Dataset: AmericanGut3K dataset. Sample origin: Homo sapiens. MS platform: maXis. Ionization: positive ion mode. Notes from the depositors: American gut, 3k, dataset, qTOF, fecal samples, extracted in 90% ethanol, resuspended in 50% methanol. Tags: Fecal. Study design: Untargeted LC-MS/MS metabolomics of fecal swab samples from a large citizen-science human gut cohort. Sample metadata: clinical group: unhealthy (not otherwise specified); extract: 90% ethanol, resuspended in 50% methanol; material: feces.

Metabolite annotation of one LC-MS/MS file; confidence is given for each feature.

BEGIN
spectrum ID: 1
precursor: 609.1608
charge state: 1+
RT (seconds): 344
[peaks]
124.080[44]
133.089[46]
135.041[49]
149.024[173] [C8H5O3+]
163.039[565] [C9H7O3+]
164.044[98]
193.050[281] [C10H9O4+]
194.054[55]
207.066[999] [C11H11O4+]
208.070[87]
209.071[38]
221.089[39]
237.076[769] [C12H13O5+]
238.080[51]
341.062[86]
359.073[31]
373.094[70] [C19H17O8+]
385.095[256]
386.090[41]
399.109[458] [C21H19O8+]
400.108[82]
429.119[622] [C22H21O9+]
430.125[112]
547.119[60]
556.373[37]
577.133[84] [C30H25O12+]
591.146[218]
592.155[63]
END
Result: Likely formula C31H28O13 ([M+H]+, ion C31H29O13+). Confidence 0.96.

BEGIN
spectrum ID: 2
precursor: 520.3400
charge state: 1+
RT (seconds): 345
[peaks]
86.098[85]
87.048[45]
104.107[200] [C5H14NO+]
119.085[26]
121.100[31]
124.999[67]
157.123[32] [C9H17O2+]
166.062[57] [C5H13NO3P+]
184.074[777] [C5H15NO4P+]
185.074[89]
201.163[58]
203.181[44]
258.106[25]
263.204[24]
323.222[35] [C19H31O4+]
441.279[54] [C24H42O5P+]
443.265[24]
449.159[37]
454.168[24]
472.189[36]
504.354[32]
520.341[999] [C26H51NO7P+ precursor]
END
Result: Level 3: LPC 18:2 | C26H50NO7P | [M+H]+.

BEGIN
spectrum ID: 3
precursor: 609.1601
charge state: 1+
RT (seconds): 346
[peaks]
121.061[43]
133.092[54]
149.024[192] [C8H5O3+]
159.114[42]
163.040[670]
164.045[75]
193.050[439] [C10H9O4+]
194.050[38]
203.122[36]
207.065[999] [C11H11O4+]
208.067[129]
225.077[72]
229.194[42]
237.075[976] [C12H13O5+]
238.080[112]
239.070[52] [C15H11O3+]
271.207[41]
289.216[70]
317.249[49]
337.238[37]
341.068[36]
359.070[68]
371.212[43]
373.092[98] [C19H17O8+]
385.091[152] [C20H17O8+]
386.094[63]
399.108[661] [C21H19O8+]
400.112[153]
429.117[624] [C22H21O9+]
430.123[140]
529.329[37]
547.130[104]
565.134[41] [C29H25O12+]
577.137[194] [C30H25O12+]
591.146[327]
592.159[119] [C31H28O12+•]
END
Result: Likely formula C31H28O13 ([M+H]+, ion C31H29O13+). Confidence 0.96.

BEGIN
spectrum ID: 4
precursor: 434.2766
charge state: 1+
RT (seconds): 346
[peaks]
81.071[240] [C6H9+]
83.085[90] [C6H11+]
93.071[153] [C7H9+]
95.086[200] [C7H11+]
98.983[84]
107.086[215] [C8H11+]
109.100[99] [C8H13+]
119.087[56]
121.101[121] [C9H13+]
122.109[50]
123.120[79]
133.102[62]
135.082[58]
135.117[403] [C10H15+]
136.127[72]
147.119[62]
174.137[65]
175.149[144] [C13H19+]
177.164[999] [C13H21+]
178.165[190]
193.152[53]
197.197[52]
217.195[136] [C16H25+]
230.110[49]
235.207[242]
237.188[573]
238.186[121]
295.228[194] [C18H31O3+]
297.170[88]
297.207[775] [C17H29O4+]
298.210[137]
317.210[148]
355.249[126] [C20H35O5+]
357.227[933] [C19H33O6+]
358.230[134]
377.228[99]
END
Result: Likely formula C21H36O8 ([M+NH4]+, ion C21H40NO8+). Likely class: Carboxylic acids and derivatives. Confidence 0.97.
Chance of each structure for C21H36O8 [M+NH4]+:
[7-acetyloxy-4,4-bis(3-acetyloxypropyl)heptyl] acetate, CC(=O)OCCCC(CCCOC(C)=O)(CCCOC(C)=O)CCCOC(C)=O: 0.07
[(2S,3S,4R)-2,3,4-triacetyloxytridecyl] acetate, CCCCCCCCCC(OC(C)=O)C(OC(C)=O)C(COC(C)=O)OC(C)=O: 0.05
not listed: 0.88

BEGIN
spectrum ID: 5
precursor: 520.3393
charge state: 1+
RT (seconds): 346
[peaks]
104.108[203] [C5H14NO+]
105.108[23]
124.999[49] [C2H6O4P+]
133.086[25]
147.118[28]
149.133[32] [C11H17+]
159.118[29]
166.063[40] [C5H13NO3P+]
175.126[24]
175.153[28]
177.126[30]
184.074[750] [C5H15NO4P+]
185.079[28]
201.157[44]
203.178[24]
258.158[24]
263.204[25]
323.221[48] [C19H31O4+]
401.235[49]
441.297[23]
444.263[26]
449.170[23]
461.248[24]
502.324[52]
520.341[999] [C26H51NO7P+ precursor]
END
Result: lysophosphatidylcholine; LPC 18:2; C26H50NO7P; [M+H]+.

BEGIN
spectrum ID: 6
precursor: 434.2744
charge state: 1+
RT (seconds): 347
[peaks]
79.057[35]
81.071[78]
93.071[123] [C7H9+]
95.087[168] [C7H11+]
107.086[239] [C8H11+]
109.101[83] [C8H13+]
119.087[76]
121.100[451]
122.104[49]
135.117[244] [C10H15+]
149.134[135]
153.125[34]
161.132[55] [C12H17+]
177.164[997] [C13H21+]
178.165[101]
195.177[104]
217.192[145]
235.205[81] [C16H27O+]
236.213[48]
237.186[439] [C15H25O2+]
238.188[70]
255.197[49]
277.219[36]
295.220[112]
296.207[35]
297.207[935] [C17H29O4+]
298.213[113]
301.165[35]
315.192[38]
355.247[93] [C20H35O5+]
357.147[33]
357.228[999] [C19H33O6+]
358.228[178]
359.236[51]
377.226[71]
384.724[33]
END
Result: Likely formula C21H36O8 ([M+NH4]+, ion C21H40NO8+). Likely class: Carboxylic acids and derivatives. Confidence 0.99.
Chance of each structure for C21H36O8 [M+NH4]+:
[7-acetyloxy-4,4-bis(3-acetyloxypropyl)heptyl] acetate, CC(=O)OCCCC(CCCOC(C)=O)(CCCOC(C)=O)CCCOC(C)=O: 0.08
[(2S,3S,4R)-2,3,4-triacetyloxytridecyl] acetate, CCCCCCCCCC(OC(C)=O)C(OC(C)=O)C(COC(C)=O)OC(C)=O: 0.05
not listed: 0.87

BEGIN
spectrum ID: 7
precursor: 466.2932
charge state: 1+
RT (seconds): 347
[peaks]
133.089[47]
155.007[37]
173.018[40]
173.093[30]
185.005[31]
199.126[37]
216.062[128]
227.951[30]
229.049[41]
271.153[58]
291.145[30]
292.227[34]
292.298[33]
294.283[142]
295.288[49]
313.272[130] [C19H37O3+]
325.275[999] [C20H37O3+]
326.280[169]
368.342[31]
404.217[47]
405.240[86] [C20H38O6P+]
421.321[34]
441.154[34]
442.155[35]
448.280[141]
449.264[39]
459.178[38]
466.294[307] [C22H45NO7P+ precursor]
END
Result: Lipid: LPE 17:1 (C22H44NO7P, [M+H]+).

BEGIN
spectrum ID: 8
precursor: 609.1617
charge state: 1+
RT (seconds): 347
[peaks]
80.059[47]
117.089[66]
131.071[65] [C6H11O3+]
133.089[59]
149.025[86]
150.028[62]
163.038[651]
164.043[62]
177.111[61]
178.122[43]
188.105[71]
193.026[49]
193.050[233] [C10H9O4+]
199.136[45]
207.065[999] [C11H11O4+]
207.141[45]
208.071[156]
225.076[57] [C11H13O5+]
237.076[510] [C12H13O5+]
238.089[49]
271.208[71]
355.080[47] [C19H15O7+]
373.087[47]
374.100[73]
385.094[65] [C20H17O8+]
399.106[308] [C21H19O8+]
400.108[105]
402.760[50]
429.118[443] [C22H21O9+]
430.121[155]
431.126[72]
578.131[65]
591.149[188] [C31H27O12+]
592.166[121]
607.305[91]
607.379[47]
END
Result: Likely formula C31H28O13 ([M+H]+, ion C31H29O13+). Confidence 0.93.

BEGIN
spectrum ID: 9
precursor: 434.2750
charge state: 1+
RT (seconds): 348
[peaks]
81.070[131] [C6H9+]
82.072[35]
93.070[41] [C7H9+]
94.072[42]
95.085[142] [C7H11+]
98.986[34]
99.080[31]
107.085[221] [C8H11+]
108.089[43]
109.100[77]
121.101[307] [C9H13+]
133.063[47]
133.103[36]
135.117[303] [C10H15+]
147.116[30]
149.133[108] [C11H17+]
161.133[52] [C12H17+]
175.151[58]
177.165[999] [C13H21+]
178.171[119]
195.174[64] [C13H23O+]
217.195[83] [C16H25+]
236.208[38]
237.184[365] [C15H25O2+]
238.190[75]
295.222[90]
297.205[895] [C17H29O4+]
298.208[132]
355.245[123]
357.228[996] [C19H33O6+]
358.233[250]
415.317[32]
434.270[52] [C21H40NO8+ precursor]
END
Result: Likely formula C21H36O8 ([M+NH4]+, ion C21H40NO8+). Likely class: Carboxylic acids and derivatives. Confidence 0.99.
Chance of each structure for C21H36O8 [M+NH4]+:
[7-acetyloxy-4,4-bis(3-acetyloxypropyl)heptyl] acetate, CC(=O)OCCCC(CCCOC(C)=O)(CCCOC(C)=O)CCCOC(C)=O: 0.08
[(2S,3S,4R)-2,3,4-triacetyloxytridecyl] acetate, CCCCCCCCCC(OC(C)=O)C(OC(C)=O)C(COC(C)=O)OC(C)=O: 0.05
not listed: 0.87

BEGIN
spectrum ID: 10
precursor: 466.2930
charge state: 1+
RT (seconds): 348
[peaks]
81.069[31]
83.084[40]
85.102[44] [C6H13+]
155.010[33]
216.055[32]
294.277[89]
313.269[54]
325.275[999] [C20H37O3+]
326.281[284]
327.281[68]
405.245[42]
448.285[146]
449.263[52]
466.293[511] [C22H45NO7P+ precursor]
END
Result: Fragments are those of a lysophosphatidylethanolamine. Mass fits LPE 17:1, C22H44NO7P, as [M+H]+. Double-bond position and branching are not determined.

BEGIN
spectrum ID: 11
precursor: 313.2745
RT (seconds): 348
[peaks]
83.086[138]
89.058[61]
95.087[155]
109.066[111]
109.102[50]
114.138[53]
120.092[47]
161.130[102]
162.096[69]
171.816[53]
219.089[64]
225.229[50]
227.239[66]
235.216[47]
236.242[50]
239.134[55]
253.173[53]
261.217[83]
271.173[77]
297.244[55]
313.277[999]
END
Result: Not annotated.

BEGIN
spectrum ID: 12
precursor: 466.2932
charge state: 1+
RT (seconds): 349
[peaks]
81.070[44] [C6H9+]
123.118[32]
133.108[31]
135.120[47]
142.025[60]
145.105[44]
155.011[45] [C3H8O5P+]
203.114[31]
243.148[32]
251.236[33]
259.233[36]
276.754[37]
294.281[104]
295.281[73]
296.278[41]
303.236[35]
313.268[83]
314.274[54]
325.273[999] [C20H37O3+]
326.280[201]
327.279[53]
381.122[41]
393.229[33]
404.207[35]
405.236[54]
406.225[32]
442.189[32]
448.283[133] [C22H43NO6P+]
449.266[77] [C22H42O7P+]
458.166[45]
459.171[37]
464.282[37]
466.294[406] [C22H45NO7P+ precursor]
END
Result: lysophosphatidylethanolamine; LPE 17:1; C22H44NO7P; [M+H]+. Double-bond position and branching are not determined.

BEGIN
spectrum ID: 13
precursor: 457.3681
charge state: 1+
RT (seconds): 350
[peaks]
81.070[87] [C6H9+]
83.051[64]
107.087[65]
109.101[114] [C8H13+]
111.085[98]
117.091[68] [C6H13O2+]
121.099[130]
123.116[178] [C9H15+]
124.078[95]
139.113[91] [C9H15O+]
147.115[97]
149.093[70]
159.115[135]
161.130[75]
173.132[68] [C13H17+]
175.150[140]
201.161[79]
207.169[89]
215.179[78] [C16H23+]
221.137[64]
221.192[65]
227.181[95]
229.193[138]
239.238[71] [C16H31O+]
245.194[100]
263.202[108]
282.284[75]
313.274[999] [C19H37O3+]
314.276[640]
315.280[102]
339.150[100]
421.347[184] [C30H45O+]
439.356[249] [C30H47O2+]
440.355[119]
455.206[79]
457.366[603] [C30H49O3+ precursor]
END
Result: The ion is C30H49O3+. Confidence 1.00.
Chance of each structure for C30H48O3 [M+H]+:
Trametenolic acid, CC(C)=CCCC(C(=O)O)C1CCC2(C)C3=C(CCC12C)C1(C)CCC(O)C(C)(C)C1CC3: 0.07
3alpha-3-Hydroxytirucalla-7,24-dien-21-oic acid, CC(C)=CCCC(C(=O)O)C1CCC2(C)C3=CCC4C(C)(C)C(O)CCC4(C)C3CCC12C: 0.04
not listed: 0.89

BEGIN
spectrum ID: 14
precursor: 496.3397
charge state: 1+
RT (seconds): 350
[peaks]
87.056[102]
125.000[78] [C2H6O4P+]
184.073[999] [C5H15NO4P+]
185.076[49]
327.294[33]
496.345[268] [C24H51NO7P+ precursor]
END
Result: The ion is C24H51NO7P+. Likely class: Glycerophospholipids. Confidence 1.00.

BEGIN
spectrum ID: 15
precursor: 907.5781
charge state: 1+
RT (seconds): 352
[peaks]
89.061[32]
131.086[33]
177.113[34]
216.060[35]
282.278[59]
313.274[436] [C19H37O3+]
314.279[65]
315.275[49]
393.231[43]
436.282[113] [C21H43NO6P+]
437.286[55]
454.292[999] [C21H45NO7P+]
455.292[145]
456.298[92]
476.275[37]
529.275[32]
829.374[33]
907.578[88] [C42H89N2O14P2+ precursor]
END
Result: The ion is C42H89N2O14P2+. Likely class: Glycerophospholipids. Confidence 1.00.

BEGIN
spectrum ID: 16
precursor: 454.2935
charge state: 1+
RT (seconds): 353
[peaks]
216.064[56] [C5H15NO6P+]
282.280[115] [C18H36NO+]
313.274[999] [C19H37O3+]
314.278[181]
315.280[30]
393.241[88] [C19H38O6P+]
436.282[223] [C21H43NO6P+]
437.288[53]
454.293[544] [C21H45NO7P+ precursor]
END
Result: lysophosphatidylethanolamine; LPE 16:0; C21H44NO7P; [M+H]+.

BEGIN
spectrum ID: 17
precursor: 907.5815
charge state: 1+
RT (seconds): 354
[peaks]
131.089[35]
147.118[33]
166.094[37]
185.134[48]
216.065[32]
221.132[70] [C17H17+]
282.278[139] [C18H36NO+]
283.176[36]
313.275[551] [C19H37O3+]
314.279[225]
339.286[40]
349.228[35]
394.242[39]
409.231[69]
409.268[34]
436.278[55]
437.281[31]
454.291[999]
455.297[186]
456.297[82]
476.284[35]
491.233[32]
502.259[35]
711.388[32]
815.519[38]
826.559[55] [C38H86NO13P2+]
850.503[30]
889.429[49]
896.927[30]
907.582[79] [C42H89N2O14P2+ precursor]
END
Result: The ion is C42H89N2O14P2+. Likely class: Glycerophospholipids. Confidence 1.00.

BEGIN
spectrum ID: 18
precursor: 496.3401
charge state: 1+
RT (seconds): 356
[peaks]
86.096[32] [C5H12N+]
89.061[38]
104.107[216] [C5H14NO+]
105.111[24]
125.000[61] [C2H6O4P+]
177.110[19]
184.073[606] [C5H15NO4P+]
185.079[32]
478.329[31] [C24H49NO6P+]
496.340[999] [C24H51NO7P+ precursor]
END
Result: Lipid: LPC 16:0 (C24H50NO7P, [M+H]+). The spectrum gives chain length, not branching or attachment site.
